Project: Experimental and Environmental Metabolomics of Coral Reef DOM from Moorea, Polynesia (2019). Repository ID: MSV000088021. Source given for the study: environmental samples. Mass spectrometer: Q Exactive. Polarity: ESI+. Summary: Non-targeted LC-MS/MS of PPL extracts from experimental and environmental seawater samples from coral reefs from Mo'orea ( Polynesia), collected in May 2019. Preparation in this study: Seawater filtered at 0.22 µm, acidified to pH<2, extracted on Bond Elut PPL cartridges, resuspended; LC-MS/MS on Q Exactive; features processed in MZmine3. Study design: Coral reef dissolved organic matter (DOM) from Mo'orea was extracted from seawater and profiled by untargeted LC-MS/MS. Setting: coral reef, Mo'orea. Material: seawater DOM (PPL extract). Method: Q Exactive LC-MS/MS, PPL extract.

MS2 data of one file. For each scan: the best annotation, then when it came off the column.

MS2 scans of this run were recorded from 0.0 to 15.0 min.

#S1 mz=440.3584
[83.086;3%  85.101;23% [C6H13+]  89.060;100% [C4H9O2+]  117.091;3%  133.086;51% [C6H13O3+]  177.112;16% [C8H17O4+]  182.154;6% [C11H20NO+]  214.180;7% [C12H24NO2+]  229.216;9% [C14H29O2+]  273.243;4%  280.019;5%  283.175;13% [C12H27O7+ loss of C10H23N]  422.327;3%  423.332;22% [C22H47O7+ loss of NH3]]
What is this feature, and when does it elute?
Ion C22H50NO7+, likely [M+NH4]+ of C22H46O7; structure open. Class: Organooxygen compounds. Elutes at 625 s.
Ranked candidates for C22H46O7 [M+NH4]+: CCCCCCCCCCOCCOCCOCCOCCOCCOCCO, p=45%; CC(C)CCCCCCCOCCOCCOCCOCCOCCOCCO, p=6%; other, p=49%

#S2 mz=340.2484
[81.070;30% [C6H9+]  93.070;22% [C7H9+]  95.085;30% [C7H11+]  109.101;41% [C8H13+]  131.086;44% [C10H11+]  154.123;45% [C9H16NO+ loss of C10H18O3]  161.097;100% [C11H13O+ loss of C8H21NO3]  163.133;35% [C8H19O3+ loss of C11H15NO]  172.133;21% [C9H18NO2+ loss of C10H16O2]  259.132;22%  295.207;23%  305.174;22%  305.249;26%  323.148;22%]
Identity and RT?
The ion is C19H34NO4+. Elutes at 630 s.

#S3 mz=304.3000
[91.054;41% [C7H7+]  105.034;2%  212.238;23% [C14H30N+ loss of C7H8]  304.300;100% [C21H38N+ precursor]]
What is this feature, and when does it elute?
[M]+ of C21H38N: Benzododecinium, CCCCCCCCCCCC[N+](C)(C)Cc1ccccc1, or an isomer much like it. Class: Benzene and substituted derivatives. Elutes at 594 s.
Ranked candidates for C21H38N [M]+: Benzododecinium, CCCCCCCCCCCC[N+](C)(C)Cc1ccccc1, p=97%; other, p=3%

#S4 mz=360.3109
[81.070;22% [C6H9+]  93.070;31% [C7H9+]  95.085;44% [C7H11+]  97.065;17% [C6H9O+]  107.086;33% [C8H11+]  109.101;41% [C8H13+]  119.086;16% [C9H11+]  121.101;28% [C9H13+]  125.096;26% [C8H13O+]  135.117;100% [C10H15+]  137.096;19% [C9H13O+]  153.128;23% [C10H17O+]  191.179;49% [C14H23+ loss of C6H19NO4]  298.311;56% [C19H40NO+ loss of CH2O3]]
Identity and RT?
The ion is C20H42NO4+. Elutes at 586 s.

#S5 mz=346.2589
[81.070;2%  83.086;2%  85.065;4% [C5H9O+]  97.101;7% [C7H13+]  107.086;16% [C8H11+]  109.101;2%  125.096;29% [C8H13O+]  135.044;5% [C8H7O2+]  143.107;100% [C8H15O2+]  155.107;2%  173.117;3%  187.133;2%]
Identity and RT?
Tentative composition C18H36NO5+. Elutes at 607 s.

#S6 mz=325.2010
[95.086;3%  111.044;5% [C6H7O2+]  115.039;3%  131.107;11% [C7H15O2+ loss of C11H14O3]  153.055;8% [C8H9O3+ loss of C10H20O2]  181.050;6% [C9H9O4+ loss of C9H20O]  191.107;5% [C12H15O2+ loss of C6H14O3]  209.117;100% [C12H17O3+ loss of C6H12O2]  213.089;7%  237.112;98% [C13H17O4+ loss of C5H12O]  251.127;3%  269.139;22% [C14H21O5+ loss of C4H8]  293.175;9% [C17H25O4+ loss of CH4O]  325.204;3% [C18H29O5+ precursor]]
Annotation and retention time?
Ion C18H29O5+, likely [M+H]+ of C18H28O5; structure open. Elutes at 611 s.

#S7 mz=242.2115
[81.070;58% [C6H9+ loss of C8H19NO2]  83.086;45% [C6H11+ loss of C8H17NO2]  95.086;100% [C7H11+ loss of C7H17NO2]  97.101;66% [C7H13+ loss of C7H15NO2]  107.086;22% [C8H11+ loss of C6H17NO2]  109.101;64% [C8H13+ loss of C6H15NO2]  121.101;18% [C9H13+ loss of C5H15NO2]  123.117;37% [C9H15+ loss of C5H13NO2]  125.096;18% [C8H13O+ loss of C6H15NO]  133.101;29% [C10H13+ loss of C4H15NO2]  147.117;19% [C11H15+ loss of C3H13NO2]  189.164;81% [C14H21+ loss of 2 H2O + NH3]  207.174;42% [C14H23O+ loss of H2O + NH3]  242.212;28% [C14H28NO2+ precursor]]
Which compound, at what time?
The ion is C14H28NO2+. Elutes at 592 s.

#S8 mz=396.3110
[81.070;6% [C6H9+]  89.060;5%  95.086;7% [C7H11+]  107.086;4% [C8H11+]  109.101;8% [C8H13+]  154.123;37% [C9H16NO+]  172.133;60% [C9H18NO2+]  186.149;5% [C10H20NO2+]  311.237;6% [C22H31O+ loss of CH11NO3]  328.264;22% [C22H34NO+ loss of CH8O3]  329.248;17% [C22H33O2+ loss of CH9NO2]  346.274;77% [C22H36NO2+ loss of CH6O2]  364.285;100% [C22H38NO3+ loss of CH4O]  396.311;28% [C23H42NO4+ precursor]]
Which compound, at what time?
The ion is C23H42NO4+. Elutes at 617 s.

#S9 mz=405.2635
[81.070;4% [C6H9+]  83.086;4%  93.070;4%  95.086;5% [C7H11+]  109.101;20% [C8H13+]  113.060;8% [C6H9O2+]  121.101;4%  127.112;22% [C8H15O+]  141.091;9% [C8H13O2+]  142.095;6%  149.023;100% [C8H5O3+]  167.034;9% [C8H7O4+]  172.134;5%  405.264;6% [C24H37O5+ precursor]]
What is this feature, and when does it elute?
Ion C24H37O5+, likely [M+H]+ of C24H36O5; structure open. Class: Benzene and substituted derivatives. Elutes at 632 s.
Ranked candidates for C24H36O5 [M+H]+: 2-O-octanoyl 1-O-octyl benzene-1,2-dicarboxylate, CCCCCCCCOC(=O)c1ccccc1C(=O)OC(=O)CCCCCCC, p=7%; CCCCC(CC)COC(=O)c1ccccc1C(=O)OCC(CC)CCC(C)=O (in silico), p=5%; CCCCCCCCOC(=O)c1ccccc1C(=O)OCCCCCCCC=O (in silico), p=3%; other, p=85%

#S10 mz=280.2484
[81.070;2%  89.060;81%  93.070;2%  107.070;7% [C4H11O3+ loss of C10H23NO]  107.086;3%  109.101;2%  133.086;20%  151.097;100% [C6H15O4+ loss of C8H19N]  262.186;2%  263.165;3%  263.221;10% [C14H31O4+ loss of NH3]]
Annotation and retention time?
Ion C14H34NO4+, likely [M+NH4]+ of C14H30O4; structure open. Class: Organooxygen compounds. Elutes at 578 s.
Ranked candidates for C14H30O4 [M+NH4]+: 2-[2-(2-octoxyethoxy)ethoxy]ethanol, CCCCCCCCOCCOCCOCCO, p=43%; other, p=57%

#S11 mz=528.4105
[85.101;23% [C6H13+]  89.060;100% [C4H9O2+]  105.070;13% [C8H9+]  107.086;15% [C8H11+]  121.101;12% [C9H13+]  133.086;56% [C6H13O3+]  149.096;20% [C10H13O+]  150.104;28% [C10H14O+•]  167.107;14% [C10H15O2+]  177.113;17% [C8H17O4+]  189.128;17% [C13H17O+]  207.138;24% [C13H19O2+]  335.050;24%  511.386;12%]
Which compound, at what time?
Ion C26H58NO9+, likely [M+NH4]+ of C26H54O9; structure open. Class: Organooxygen compounds. Elutes at 625 s.
Ranked candidates for C26H54O9 [M+NH4]+: CCCCCCCCCCOCCOCCOCCOCCOCCOCCOCCOCCO, p=46%; CC(C)CCCCCCCOCCOCCOCCOCCOCCOCCOCCOCCO, p=5%; other, p=49%

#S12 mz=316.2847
[81.070;67% [C6H9+]  83.086;54% [C6H11+]  88.076;41%  95.086;71% [C7H11+]  97.101;52% [C7H13+]  106.086;100%  107.086;57% [C8H11+]  109.101;48% [C8H13+]  123.117;28% [C9H15+ loss of C9H23NO3]  159.117;41% [C12H15+ loss of C6H23NO3]  199.149;31%  217.159;39%  245.226;42% [C18H29+ loss of H9NO3]  263.238;41% [C18H31O+ loss of 2 H2O + NH3]]
Identity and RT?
The ion is C18H38NO3+. Elutes at 576 s.

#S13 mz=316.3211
[81.070;12% [C6H9+]  83.086;9% [C6H11+]  85.101;5% [C6H13+]  88.076;11%  95.086;13% [C7H11+]  97.101;9% [C7H13+]  106.086;25%  107.086;4% [C8H11+]  109.101;8% [C8H13+]  123.117;4% [C9H15+ loss of C10H27NO2]  133.101;4%  245.227;7%  263.237;6%  316.322;100% [C19H42NO2+ precursor]]
Annotation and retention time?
The ion is C19H42NO2+. Elutes at 574 s.

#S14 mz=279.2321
[81.070;91% [C6H9+ loss of C12H22O2]  83.086;32% [C6H11+ loss of C12H20O2]  93.070;65% [C7H9+ loss of C11H22O2]  95.086;88% [C7H11+ loss of C11H20O2]  107.086;68% [C8H11+ loss of C10H20O2]  109.101;60% [C8H13+ loss of C10H18O2]  119.086;29% [C9H11+ loss of C9H20O2]  121.101;64% [C9H13+ loss of C9H18O2]  135.117;69% [C10H15+ loss of C8H16O2]  149.024;34%  151.112;40% [C10H15O+ loss of C8H16O]  153.127;60% [C10H17O+ loss of C8H14O]  261.221;41% [C18H29O+ loss of H2O]  279.230;100% [C18H31O2+ precursor]]
Which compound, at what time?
The ion is C18H31O2+. Class: Fatty Acyls. Elutes at 622 s.

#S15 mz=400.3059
[83.086;9% [C6H11+]  89.060;37%  101.096;9% [C6H13O+]  121.065;50% [C8H9O+]  133.086;19%  165.091;35% [C10H13O2+]  173.118;10% [C9H17O3+]  199.073;29%  200.076;16%  229.180;73% [C13H25O3+ loss of C9H17NO2]  271.154;100% [C14H23O5+ loss of C8H19N]  300.166;14%  311.295;12% [C20H39O2+ loss of C2H3NO3]  383.279;13% [C22H39O5+ loss of NH3]]
Annotation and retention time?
The ion is C22H42NO5+. Elutes at 631 s.

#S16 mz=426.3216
[81.070;12% [C6H9+]  93.070;7% [C7H9+]  95.086;8% [C7H11+]  107.086;9% [C8H11+]  168.139;16% [C10H18NO+]  182.154;100% [C11H20NO+]  186.149;8% [C10H20NO2+]  196.170;14% [C12H22NO+]  200.165;47% [C11H22NO2+]  210.185;29% [C13H24NO+]  226.180;12% [C13H24NO2+]  228.196;11% [C13H26NO2+ loss of C11H18O3]  390.301;12% [C24H40NO3+ loss of 2 H2O]  408.311;26% [C24H42NO4+ loss of H2O]]
Identity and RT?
The ion is C24H44NO5+. Elutes at 594 s.

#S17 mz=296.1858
[81.070;51% [C6H9+]  93.070;13% [C7H9+]  95.086;21% [C7H11+]  97.101;37% [C7H13+ loss of C9H13NO4]  107.086;17% [C8H11+ loss of C8H15NO4]  121.101;35% [C9H13+ loss of C7H13NO4]  123.117;24% [C9H15+ loss of C7H11NO4]  125.096;53% [C8H13O+ loss of C8H13NO3]  139.112;16% [C9H15O+ loss of C7H11NO3]  141.127;79% [C9H17O+ loss of C7H9NO3]  153.091;17% [C9H13O2+ loss of C7H13NO2]  183.138;46% [C11H19O2+ loss of C5H7NO2]  203.128;100% [C10H19O4+ loss of C6H7N]  279.232;43%]
What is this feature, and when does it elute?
The ion is C16H26NO4+. Elutes at 619 s.
Ranked candidates for C16H22O4 [M+NH4]+: 10-oxo-10-phenoxydecanoic acid, O=C(O)CCCCCCCCC(=O)Oc1ccccc1, p=27%; bis(prop-1-ynyl) decanedioate, CC#COC(=O)CCCCCCCCC(=O)OC#CC, p=6%; other, p=67%

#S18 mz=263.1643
[79.054;4%  81.070;9% [C6H9+ loss of C10H14O3]  91.054;28% [C7H7+ loss of C9H16O3]  93.070;15% [C7H9+ loss of C9H14O3]  95.049;9% [C6H7O+ loss of C10H16O2]  95.086;24% [C7H11+ loss of C9H12O3]  107.086;3%  109.065;4%  109.101;100% [C8H13+ loss of C8H10O3]  117.070;3%  119.086;44% [C9H11+ loss of C7H12O3]  137.096;66% [C9H13O+ loss of C7H10O2]  147.117;3%  263.166;3% [C16H23O3+ precursor]]
Which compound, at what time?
The ion is C16H23O3+. Elutes at 629 s.

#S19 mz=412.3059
[93.070;5% [C7H9+]  95.086;6% [C7H11+]  107.086;4% [C8H11+]  109.101;10% [C8H13+]  154.123;59% [C9H16NO+]  168.138;5% [C10H18NO+]  180.175;5% [C12H22N+]  182.154;5% [C11H20NO+]  186.149;100% [C10H20NO2+]  210.186;7% [C13H24NO+]  226.180;5% [C13H24NO2+ loss of C10H18O3]  362.270;17% [C22H36NO3+ loss of CH6O2]  371.163;21%  394.296;41% [C23H40NO4+ loss of H2O]]
Which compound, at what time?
Ion C23H42NO5+, likely [M+H]+ of C23H41NO5; structure open. Elutes at 605 s.

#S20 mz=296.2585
[81.070;38% [C6H9+]  95.086;37% [C7H11+]  97.101;29% [C7H13+ loss of C11H21NO2]  107.086;25% [C8H11+ loss of C10H23NO2]  109.101;42% [C8H13+ loss of C10H21NO2]  121.101;18% [C9H13+ loss of C9H21NO2]  125.096;37% [C8H13O+ loss of C10H21NO]  127.112;73% [C8H15O+ loss of C10H19NO]  135.117;33% [C10H15+ loss of C8H19NO2]  169.123;42% [C10H17O2+ loss of C8H17N]  203.128;44%  261.222;19% [C18H29O+ loss of H2O + NH3]  279.232;100% [C18H31O2+ loss of NH3]  296.262;26% [C18H34NO2+ precursor]]
Which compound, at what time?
The ion is C18H34NO2+. Elutes at 618 s.

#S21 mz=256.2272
[81.070;65% [C6H9+ loss of C9H21NO2]  83.086;47% [C6H11+ loss of C9H19NO2]  95.086;100% [C7H11+ loss of C8H19NO2]  97.101;69% [C7H13+ loss of C8H17NO2]  109.101;52% [C8H13+ loss of C7H17NO2]  111.117;30% [C8H15+ loss of C7H15NO2]  121.101;41% [C9H13+ loss of C6H17NO2]  123.117;30% [C9H15+ loss of C6H15NO2]  133.101;24% [C10H13+ loss of C5H17NO2]  139.112;21% [C9H15O+ loss of C6H15NO]  147.117;26%  203.180;64% [C15H23+ loss of 2 H2O + NH3]  221.190;42% [C15H25O+ loss of H2O + NH3]  256.227;31% [C15H30NO2+ precursor]]
Annotation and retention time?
The ion is C15H30NO2+. Elutes at 612 s.

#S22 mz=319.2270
[93.070;4%  97.065;8% [C6H9O+]  107.086;9% [C8H11+]  109.101;7% [C8H13+]  121.101;6% [C9H13+ loss of C11H18O3]  145.101;3%  147.117;5% [C11H15+ loss of C9H16O3]  221.153;4%  233.154;42% [C15H21O2+ loss of C5H10O]  233.188;4%  261.185;100% [C17H25O2+ loss of C3H6O]  273.222;3%  301.216;12% [C20H29O2+ loss of H2O]  319.226;18% [C20H31O3+ precursor]]
What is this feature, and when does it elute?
The ion is C20H31O3+. Elutes at 597 s.

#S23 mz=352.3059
[83.086;3%  85.101;21% [C6H13+]  89.060;100%  107.070;6% [C4H11O3+]  133.086;43%  151.097;6% [C6H15O4+]  177.112;11%  195.123;39% [C8H19O5+ loss of C10H23N]  229.216;5%  335.280;51% [C18H39O5+ loss of NH3]  352.301;3%]
Which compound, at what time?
Ion C18H42NO5+, likely [M+NH4]+ of C18H38O5; structure open. Class: Organooxygen compounds. Elutes at 627 s.
Ranked candidates for C18H38O5 [M+NH4]+: 2-[2-[2-(2-decoxyethoxy)ethoxy]ethoxy]ethanol, CCCCCCCCCCOCCOCCOCCOCCO, p=37%; 2-[2-[2-[2-(8-methylnonoxy)ethoxy]ethoxy]ethoxy]ethanol, CC(C)CCCCCCCOCCOCCOCCOCCO, p=5%; other, p=58%

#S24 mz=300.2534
[97.101;11% [C7H13+]  109.101;54% [C8H13+ loss of C9H21NO3]  111.117;12% [C8H15+ loss of C9H19NO3]  121.101;18% [C9H13+ loss of C8H21NO3]  127.112;90% [C8H15O+ loss of C9H19NO2]  139.112;44% [C9H15O+ loss of C8H19NO2]  155.107;26% [C9H15O2+ loss of C8H19NO]  156.138;100% [C9H18NO+ loss of C8H16O2]  172.133;43% [C9H18NO2+ loss of C8H16O]  173.117;44% [C9H17O3+ loss of C8H17N]  174.149;13% [C9H20NO2+ loss of C8H14O]  181.122;16%  283.227;24% [C17H31O3+ loss of NH3]  300.251;17% [C17H34NO3+ precursor]]
Annotation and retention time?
The ion is C17H34NO3+. Elutes at 606 s.

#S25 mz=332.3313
[81.070;5% [C6H9+]  91.054;37% [C7H7+]  95.085;4% [C7H11+]  109.101;3% [C8H13+]  111.044;5%  113.060;3%  129.055;5%  135.117;4% [C10H15+ loss of C13H27N]  143.070;4%  153.128;3%  171.138;3%  240.269;22% [C16H34N+ loss of C7H8]  283.192;4%  332.332;100% [C23H42N+ precursor]]
Annotation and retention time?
The ion is C23H42N+. Class: Benzene and substituted derivatives. Elutes at 614 s.

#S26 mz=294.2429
[79.054;24% [C6H7+]  81.070;38% [C6H9+]  93.070;44% [C7H9+]  95.049;26% [C6H7O+ loss of C12H25NO]  95.086;28% [C7H11+ loss of C11H21NO2]  107.086;46% [C8H11+ loss of C10H21NO2]  125.096;26% [C8H13O+ loss of C10H19NO]  133.101;25% [C10H13+ loss of C8H19NO2]  151.112;42% [C10H15O+ loss of C8H17NO]  161.132;25% [C12H17+ loss of C6H15NO2]  170.118;95% [C9H16NO2+ loss of C9H16]  259.206;42% [C18H27O+ loss of H2O + NH3]  277.216;100% [C18H29O2+ loss of NH3]  294.247;25%]
Which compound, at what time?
The ion is C18H32NO2+. Elutes at 612 s.

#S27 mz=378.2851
[81.070;5% [C6H9+]  91.054;10% [C7H7+]  93.070;100% [C7H9+]  95.049;5% [C6H7O+]  95.086;44% [C7H11+]  107.086;10% [C8H11+]  113.060;4% [C6H9O2+]  125.096;55% [C8H13O+]  129.018;4% [C5H5O4+]  138.128;6%  139.075;4%  157.122;16% [C9H17O2+]  167.070;4% [C9H11O3+]  315.197;5%]
Identity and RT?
The ion is C19H40NO6+. Elutes at 582 s.

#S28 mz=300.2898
[81.070;9% [C6H9+]  95.086;12% [C7H11+]  109.101;16% [C8H13+ loss of C10H25NO2]  127.112;20% [C8H15O+ loss of C10H23NO]  139.112;10% [C9H15O+ loss of C9H23NO]  156.139;17% [C9H18NO+ loss of C9H20O]  163.076;12%  173.117;9%  223.169;30%  252.269;17% [C17H34N+ loss of CH4O2]  264.268;10% [C18H34N+ loss of 2 H2O]  268.053;8%  282.279;100% [C18H36NO+ loss of H2O]  283.190;19%]
Annotation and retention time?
Ion C18H38NO2+, likely [M+H]+ of C18H37NO2; structure open. Elutes at 582 s.

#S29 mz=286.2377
[81.070;7% [C6H9+]  83.086;4%  95.086;11% [C7H11+ loss of C9H21NO3]  107.086;4%  109.101;9% [C8H13+ loss of C8H19NO3]  121.101;8% [C9H13+ loss of C7H19NO3]  135.117;9% [C10H15+ loss of C6H17NO3]  138.128;4%  152.144;5% [C10H18N+ loss of C6H14O3]  191.179;13% [C14H23+ loss of C2H9NO3]  208.206;15% [C14H26N+ loss of C2H6O3]  209.190;8% [C14H25O+ loss of C2H7NO2]  236.201;7% [C15H26NO+ loss of CH6O2]  254.212;100% [C15H28NO2+ loss of CH4O]]
Identity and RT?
Ion C16H32NO3+, likely [M+H]+ of C16H31NO3; structure open. Elutes at 601 s.

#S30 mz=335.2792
[81.070;12% [C6H9+]  83.086;14% [C6H11+]  85.101;27% [C6H13+]  89.060;100%  95.086;16% [C7H11+]  109.102;11% [C8H13+]  133.086;41%  195.123;29% [C8H19O5+ loss of C10H20]  246.230;12%  264.241;10%  275.165;14%  281.267;17%  289.216;13%  317.212;19%]
What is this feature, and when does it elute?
Ion C18H39O5+, likely [M+H]+ of C18H38O5; structure open. Class: Organooxygen compounds. Elutes at 628 s.
Ranked candidates for C18H38O5 [M+H]+: 2-[2-[2-(2-decoxyethoxy)ethoxy]ethoxy]ethanol, CCCCCCCCCCOCCOCCOCCOCCO, p=30%; 2-[2-[2-[2-(3-methylnonoxy)ethoxy]ethoxy]ethoxy]ethanol, CCCCCCC(C)CCOCCOCCOCCOCCO, p=7%; 2-[2-[2-[2-(8-methylnonoxy)ethoxy]ethoxy]ethoxy]ethanol, CC(C)CCCCCCCOCCOCCOCCOCCO, p=6%; 2-[2-[2-[2-(7-methylnonoxy)ethoxy]ethoxy]ethoxy]ethanol, CCC(C)CCCCCCOCCOCCOCCOCCO, p=3%; other, p=54%
